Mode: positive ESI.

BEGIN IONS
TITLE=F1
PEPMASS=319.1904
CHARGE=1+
109.1004 6 C8H13+
135.0824 6
137.0957 10 C9H13O+
149.0955 14 C10H13O+
165.0912 100 C10H13O2+
166.0958 6
175.1112 10 C12H15O+
177.0907 13 C11H13O2+
189.0918 11 C12H13O2+
191.1075 9 C12H15O2+
203.1066 37 C13H15O2+
204.1123 4
205.1190 5
217.1216 8 C14H17O2+
268.1470 4
279.0926 6
283.1691 10 C19H23O2+ (loss of 2 H2O)
301.1762 4
307.0844 92
308.0876 11
END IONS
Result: C19H27O4+; most likely C19H26O4 as [M+H]+. No structure assigned. Estimated probability 0.91. Retention 3.6 min.

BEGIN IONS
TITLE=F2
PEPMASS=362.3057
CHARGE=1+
91.0548 51 C7H7+
92.0585 4
119.0855 13 C9H11+
270.2436 91 C16H32NO2+ (loss of C7H8)
271.2471 15
362.3051 100 C23H40NO2+ precursor
END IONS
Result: The ion is C23H40NO2+. Estimated probability 1.00. Retention 3.6 min.

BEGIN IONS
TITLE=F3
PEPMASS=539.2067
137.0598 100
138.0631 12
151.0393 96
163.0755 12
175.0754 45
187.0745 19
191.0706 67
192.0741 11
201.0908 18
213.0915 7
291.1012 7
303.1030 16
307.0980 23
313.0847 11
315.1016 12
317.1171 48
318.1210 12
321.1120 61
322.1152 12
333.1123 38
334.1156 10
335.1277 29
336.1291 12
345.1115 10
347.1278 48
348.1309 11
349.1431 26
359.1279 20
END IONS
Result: Unknown. Retention 3.6 min.

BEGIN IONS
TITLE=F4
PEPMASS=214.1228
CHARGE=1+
81.0339 5 C5H5O+
105.0728 5
106.0637 19
107.0683 5
108.0450 24 C6H6NO+
109.0521 100 C6H7NO+•
110.0556 5
120.0810 17 C8H10N+ (loss of C6H6O)
121.0881 29 C8H11N+•
122.0611 17 C7H8NO+ (loss of C7H8)
123.0675 12 C7H9NO+•
124.0556 5
128.0633 9
133.9297 7
135.0431 35
141.0693 7 C11H9+ (loss of C3H7NO)
147.9837 7
158.9269 6
166.0293 6
168.0792 6
172.0213 6
179.0878 6
184.0761 9 C12H10NO+ (loss of C2H6)
185.0832 17 C12H11NO+•
189.0720 5
198.0913 5 C13H12NO+ (loss of CH4)
199.1004 6
214.1219 48 C14H16NO+ precursor
END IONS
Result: C14H16NO+; most likely C14H15NO as [M+H]+. No structure assigned. Likely class: Benzene and substituted derivatives. Estimated probability 0.93. Retention 3.9 min.
Candidates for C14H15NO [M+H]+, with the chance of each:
- 4-(2,5-dimethylanilino)phenol, Cc1ccc(C)c(Nc2ccc(O)cc2)c1 0.06
- 4-(3,5-dimethylanilino)phenol, Cc1cc(C)cc(Nc2ccc(O)cc2)c1 0.06
- 4-(2,4-dimethylanilino)phenol, Cc1ccc(Nc2ccc(O)cc2)c(C)c1 0.06
- 4-(2,6-dimethylanilino)phenol, Cc1cccc(C)c1Nc1ccc(O)cc1 0.03
- not listed 0.79

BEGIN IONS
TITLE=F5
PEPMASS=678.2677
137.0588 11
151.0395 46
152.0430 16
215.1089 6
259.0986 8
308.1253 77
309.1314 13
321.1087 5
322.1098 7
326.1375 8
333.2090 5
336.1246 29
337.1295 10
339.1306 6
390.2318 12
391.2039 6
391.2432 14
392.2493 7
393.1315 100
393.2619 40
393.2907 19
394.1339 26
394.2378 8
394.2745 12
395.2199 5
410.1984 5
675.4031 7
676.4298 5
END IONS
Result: Unknown. Retention 3.9 min.

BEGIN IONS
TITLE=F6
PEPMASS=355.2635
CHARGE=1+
95.0871 13
105.0701 12 C8H9+
107.0852 14 C8H11+
109.1013 12 C8H13+
119.0845 10
121.1019 8 C9H13+
131.0859 18 C10H11+
133.1002 17
145.1019 78 C11H13+
146.1039 8
147.1187 21
149.1318 27 C11H17+
159.1167 19 C12H15+
161.1317 13 C12H17+
163.1485 8 C12H19+
173.1325 10 C13H17+
185.1330 8 C14H17+
199.1470 36
200.1525 8
201.1649 10 C15H21+
213.1635 26 C16H21+
215.1790 8 C16H23+
227.1787 17
245.1530 8 C16H21O2+
309.2579 100 C23H33+ (loss of CH2O2)
310.2605 16
337.2521 9 C24H33O+ (loss of H2O)
355.2677 21 C24H35O2+ precursor
END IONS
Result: The ion is C24H35O2+. Possibly formed in the source. Estimated probability 1.00. Retention 4.0 min.

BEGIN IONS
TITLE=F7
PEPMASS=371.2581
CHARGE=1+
105.0705 14 C8H9+
107.0858 8 C8H11+
119.0859 13 C9H11+
133.1017 11 C10H13+
143.0853 7 C11H11+
145.1018 38 C11H13+
147.1171 100 C11H15+
148.1214 9
157.1014 11 C12H13+
159.1167 18 C12H15+
161.1333 12 C12H17+
165.1278 9 C11H17O+
171.1167 10 C13H15+
185.1322 13 C14H17+
187.1486 7 C14H19+
197.1323 20 C15H17+
199.1480 34 C15H19+
201.1649 8 C15H21+
211.1486 18 C16H19+
213.1642 19 C16H21+
229.1597 8 C16H21O+
243.1381 13 C16H19O2+
307.2418 20 C23H31+ (loss of CH2O2 + H2O)
325.2528 72 C23H33O+ (loss of CH2O2)
326.2558 14
335.2375 10 C24H31O+ (loss of 2 H2O)
353.2477 17 C24H33O2+ (loss of H2O)
371.2574 11 C24H35O3+ precursor
END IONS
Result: The ion is C24H35O3+. Likely class: Steroids and steroid derivatives. Estimated probability 1.00. Retention 4.0 min.

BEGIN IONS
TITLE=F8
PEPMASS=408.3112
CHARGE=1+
72.0444 8 C3H6NO+
93.0713 5
107.0848 4 C8H11+
114.0556 8 C5H8NO2+
121.1008 6 C9H13+
132.0656 100 C5H10NO3+
133.0689 8
141.0659 13
142.0860 26 C7H12NO2+
147.1175 5 C11H15+
149.1329 5 C11H17+
159.0797 5 C11H11O+
171.1201 4
175.1483 9 C13H19+
215.1806 5 C16H23+
308.2593 14 C19H34NO2+
348.2910 38 C22H38NO2+ (loss of C2H4O2)
349.2917 11
350.2757 6
394.2935 5
408.3111 74 C24H42NO4+ precursor
END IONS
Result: The ion is C24H42NO4+. Estimated probability 0.99. Retention 4.2 min.

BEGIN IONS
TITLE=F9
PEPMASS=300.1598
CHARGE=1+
103.0547 14 C8H7+
128.0621 5
131.0491 33 C9H7O+
135.0440 18 C8H7O2+
141.0699 85 C11H9+
142.0735 7
143.0857 9 C11H11+
159.0443 17 C10H7O2+
160.0516 6
161.0598 12 C10H9O2+
169.0652 100 C12H9O+
170.0692 11
171.0798 9 C12H11O+
185.0575 4
197.0593 33 C13H9O2+
199.0753 35 C13H11O2+
200.0806 6
201.0918 9 C13H13O2+ (loss of C5H9NO)
227.0706 39 C14H11O3+ (loss of C4H11N)
END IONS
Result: The ion is C18H22NO3+. Likely class: Benzodioxoles. Estimated probability 1.00. Retention 4.2 min.

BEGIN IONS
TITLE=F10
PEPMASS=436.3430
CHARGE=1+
95.0843 3
98.0604 3 C5H8NO+
100.0743 4
101.0598 7 C5H9O2+
135.1166 3 C10H15+
137.0604 4 C8H9O2+
142.0867 36 C7H12NO2+
143.0912 4
160.0968 71 C7H14NO3+
161.0993 8
278.2496 3
303.1199 3
331.2237 4
332.2274 6
336.2906 10 C21H38NO2+
337.2919 3
375.2459 3
377.2638 5
433.2572 10
434.2583 6
436.3419 100 C26H46NO4+ precursor
END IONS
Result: The ion is C26H46NO4+. Estimated probability 0.99. Retention 4.2 min.

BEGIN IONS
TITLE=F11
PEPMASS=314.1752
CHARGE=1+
103.0544 26 C8H7+
112.0758 4 C6H10NO+
131.0492 100 C9H7O+
132.0520 10
135.0441 7 C8H7O2+
138.0914 19 C8H12NO+
141.0699 22 C11H9+
161.0597 30 C10H9O2+
169.0650 37 C12H9O+
170.0688 4
197.0598 10 C13H9O2+
199.0751 12 C13H11O2+
227.0704 16 C14H11O3+ (loss of C5H13N)
314.1753 7 C19H24NO3+ precursor
END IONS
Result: The ion is C19H24NO3+. Likely class: Benzodioxoles. Estimated probability 1.00. Retention 4.3 min.

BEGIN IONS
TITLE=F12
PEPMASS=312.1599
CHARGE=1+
103.0542 6 C8H7+
112.0762 7 C6H10NO+
131.0493 18 C9H7O+
141.0699 72 C11H9+
142.0733 9
161.0596 5 C10H9O2+
169.0649 100 C12H9O+
170.0683 11
197.0597 24 C13H9O2+
199.0753 19 C13H11O2+
227.0704 39 C14H11O3+ (loss of C5H11N)
228.0742 4
END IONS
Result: The ion is C19H22NO3+. Estimated probability 1.00. Retention 4.4 min.

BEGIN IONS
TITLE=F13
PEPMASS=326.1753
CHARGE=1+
98.0605 62 C5H8NO+
103.0543 29 C8H7+
131.0494 100 C9H7O+
132.0517 9
150.0914 34 C9H12NO+
161.0603 25 C10H9O2+
164.1074 5 C10H14NO+
165.1148 46 C10H15NO+•
326.1755 11 C20H24NO3+ precursor
END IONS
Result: The ion is C20H24NO3+. Likely class: Benzodioxoles. Estimated probability 1.00. Retention 4.4 min.

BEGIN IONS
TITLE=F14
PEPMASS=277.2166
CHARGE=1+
77.0386 10 C6H5+
79.0551 60 C6H7+
81.0704 14 C6H9+
91.0548 45 C7H7+
93.0701 100 C7H9+
94.0729 7
95.0502 5 C6H7O+
95.0862 20 C7H11+
105.0707 20 C8H9+
107.0854 39 C8H11+
108.0884 7
109.1007 14 C8H13+
117.0696 12 C9H9+
119.0856 22 C9H11+
121.1021 22 C9H13+
131.0861 8 C10H11+
133.1018 15 C10H13+
135.1172 28 C10H15+
140.0849 6
143.0868 6
145.1010 9 C11H13+
147.1171 21 C11H15+
149.1342 10
156.8912 6
157.1013 4
161.1331 10 C12H17+
171.1202 4
277.2153 7 C18H29O2+ precursor
END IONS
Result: The ion is C18H29O2+. Likely class: Fatty Acyls. Estimated probability 1.00. Retention 4.5 min.

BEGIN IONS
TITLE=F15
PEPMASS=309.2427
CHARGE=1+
67.0543 27 C5H7+
69.0701 6 C5H9+
79.0546 28 C6H7+
81.0708 55 C6H9+
91.0538 23 C7H7+
93.0706 35 C7H9+
95.0863 71 C7H11+
105.0705 11 C8H9+
107.0863 25 C8H11+
108.0860 6
109.0643 7 C7H9O+
109.1003 23
112.0784 5
117.0704 6 C9H9+
119.0838 6
121.0661 5
121.1014 13 C9H13+
123.1175 8 C9H15+
134.1009 5
135.1171 14 C10H15+
141.0709 7 C11H9+
147.1195 6
149.1325 6 C11H17+
165.1279 6 C11H17O+
169.0648 5
275.2035 5
293.2121 100 C18H29O3+ (loss of CH4)
294.2204 9
END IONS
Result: The ion is C19H33O3+. Estimated probability 1.00. Retention 4.6 min.
Candidates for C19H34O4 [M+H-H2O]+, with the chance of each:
- Avocadyne Acetate, C#CCCCCCCCCCCCC(O)CC(O)COC(C)=O 0.11
- not listed 0.89

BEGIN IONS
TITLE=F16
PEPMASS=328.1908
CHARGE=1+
103.0546 29 C8H7+
131.0492 100 C9H7O+
132.0525 9
152.1070 5 C9H14NO+
161.0596 25 C10H9O2+
167.1304 6
END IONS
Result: The ion is C20H26NO3+. Likely class: Benzodioxoles. Estimated probability 1.00. Retention 4.6 min.

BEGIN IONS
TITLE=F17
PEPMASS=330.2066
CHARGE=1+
131.0491 13 C9H7O+
135.0439 100 C8H7O2+
136.0479 7
161.0602 7 C10H9O2+
229.1220 11 C15H17O2+
330.2031 6 C20H28NO3+ precursor
END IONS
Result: The ion is C20H28NO3+. Likely class: Benzodioxoles. Estimated probability 1.00. Retention 4.8 min.

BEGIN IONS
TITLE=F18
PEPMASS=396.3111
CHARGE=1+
72.0453 14 C3H6NO+
95.0879 8
107.0852 8 C8H11+
109.1010 6 C8H13+
115.9595 5
116.9732 6
118.0503 100 C4H8NO3+
119.0872 12
133.9743 7
136.0607 16 C4H10NO4+
137.0470 14 C7H7NO2+•
153.0227 8
189.0073 8
221.0107 5
292.0956 5
293.1051 7
296.2933 23
311.1962 6
320.0925 12
321.1001 20
322.1026 7
335.1914 8
336.1226 52
337.1261 14
379.3145 10
380.3198 5
394.2274 6
394.3402 9
END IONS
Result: The ion is C23H42NO4+. Estimated probability 0.97. Retention 4.8 min.

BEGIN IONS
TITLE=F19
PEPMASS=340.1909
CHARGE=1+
84.0811 7 C5H10N+
103.0546 25 C8H7+
112.0758 71 C6H10NO+
131.0492 100 C9H7O+
132.0525 11
135.0444 4 C8H7O2+
138.0914 19 C8H12NO+
151.0993 4
161.0597 39 C10H9O2+
164.1071 31 C10H14NO+
178.1226 8 C11H16NO+
179.1304 52 C11H17NO+•
180.1332 5
340.1907 24 C21H26NO3+ precursor
END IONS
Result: The ion is C21H26NO3+. Likely class: Benzodioxoles. Estimated probability 0.99. Retention 4.8 min.

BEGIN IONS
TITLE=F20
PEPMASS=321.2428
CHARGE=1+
81.0706 4 C6H9+
83.0494 8 C5H7O+
107.0872 6
109.0656 14 C7H9O+
109.1021 6 C8H13+
119.0846 5
122.0722 8
123.0802 13 C8H11O+
135.0784 5
135.1162 5 C10H15+
151.1114 100 C10H15O+
152.1150 10
165.1274 5 C11H17O+
179.1427 42 C12H19O+
180.1446 5
265.1810 6 C16H25O3+ (loss of C4H8)
307.0844 33
308.0889 11
321.2423 26 C20H33O3+ precursor
END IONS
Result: The ion is C20H33O3+. Estimated probability 1.00. Retention 5.0 min.
